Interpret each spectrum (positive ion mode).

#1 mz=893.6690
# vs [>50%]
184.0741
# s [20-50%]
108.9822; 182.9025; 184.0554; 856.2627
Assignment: Unassigned. RT 571 s. Collision energy 30.

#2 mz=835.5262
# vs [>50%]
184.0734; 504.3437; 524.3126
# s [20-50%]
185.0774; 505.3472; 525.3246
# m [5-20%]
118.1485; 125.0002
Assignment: Unknown. RT 572 s. Collision energy 30.

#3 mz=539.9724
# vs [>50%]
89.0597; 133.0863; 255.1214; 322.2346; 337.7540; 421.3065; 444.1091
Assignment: Not annotated. RT 572 s. Collision energy 30.

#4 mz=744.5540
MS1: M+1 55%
# vs [>50%]
184.0732 [C5H15NO4P+]
# w [<5%]
86.0961
Assignment: Ion C41H79NO8P+, likely [M+H]+ of C41H78NO8P; structure open. Class: Glycerophospholipids. RT 573 s. Collision energy 30.

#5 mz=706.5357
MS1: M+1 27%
# vs [>50%]
184.0730 [C5H15NO4P+]
# w [<5%]
116.8858; 290.2457; 419.3411; 673.4697
Assignment: phosphatidylcholine; PC 30:0; C38H76NO8P; [M+H]+. Only the total of carbons and double bonds is known. RT 574 s. Collision energy 30.

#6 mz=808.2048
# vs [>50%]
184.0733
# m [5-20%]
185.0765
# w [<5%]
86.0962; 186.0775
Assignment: Unknown. RT 574 s. Collision energy 30.

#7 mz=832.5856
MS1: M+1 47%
# vs [>50%]
184.0731 [C5H15NO4P+]
# w [<5%]
124.9996; 185.0771
Assignment: Ion C48H83NO8P+, likely [M+H]+ of C48H82NO8P; structure open. RT 575 s. Collision energy 30.

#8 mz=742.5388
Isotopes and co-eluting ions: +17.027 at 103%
# vs [>50%]
573.4890 [C40H63NO+•]
# s [20-50%]
95.0854 [C7H11+]; 170.0578 [C4H13NO4P+]; 184.0730 [C5H15NO4P+]; 570.5455 [C35H72NO4+]
# m [5-20%]
123.1165 [C9H15+]; 157.1299; 165.9650; 314.0355
Assignment: Composition C41H77NO8P+; not identified further. Class: Glycerophospholipids. RT 575 s. Collision energy 30.

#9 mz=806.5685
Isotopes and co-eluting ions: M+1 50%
# vs [>50%]
184.0733 [C5H15NO4P+]
# w [<5%]
86.0963
Assignment: [M+H]+ of PC 38:6, C46H80NO8P. RT 576 s. Collision energy 30.

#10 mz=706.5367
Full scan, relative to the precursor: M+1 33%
# vs [>50%]
184.0731 [C5H15NO4P+]
# m [5-20%]
185.0767
# w [<5%]
86.0966
Assignment: Fragments are those of a phosphatidylcholine. Mass fits PC 30:0, C38H76NO8P, as [M+H]+. Only the total of carbons and double bonds is known. RT 577 s. Collision energy 30.

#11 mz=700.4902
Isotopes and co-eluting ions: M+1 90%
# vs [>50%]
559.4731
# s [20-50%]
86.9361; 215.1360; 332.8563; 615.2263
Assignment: No confident match or formula. RT 577 s. Collision energy 30.

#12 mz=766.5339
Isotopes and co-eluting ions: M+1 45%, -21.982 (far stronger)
# vs [>50%]
146.9817 [C2H5NaO4P+]; 583.4689
# s [20-50%]
561.4877 [C36H65O4+]; 707.4609 [C38H69NaO8P+ (C3H9N lost)]; 766.5389 [C41H78NNaO8P+ (precursor)]
# m [5-20%]
86.0965 [C5H12N+]; 95.0856 [C7H11+]; 184.0736; 584.4753 [C32H68NNaO4P+]
# w [<5%]
138.9518; 195.0035 [C3H9NaO6P+]; 476.4989
Assignment: Ion C41H78NNaO8P+, likely [M+Na]+ of C41H78NO8P; structure open. Class: Glycerophospholipids. RT 578 s. Collision energy 30.

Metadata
MS platform: Thermo Orbitrap ID-X Tribrid
Method: positive mode lipidomics, C18
Run type: pooled QC
Sample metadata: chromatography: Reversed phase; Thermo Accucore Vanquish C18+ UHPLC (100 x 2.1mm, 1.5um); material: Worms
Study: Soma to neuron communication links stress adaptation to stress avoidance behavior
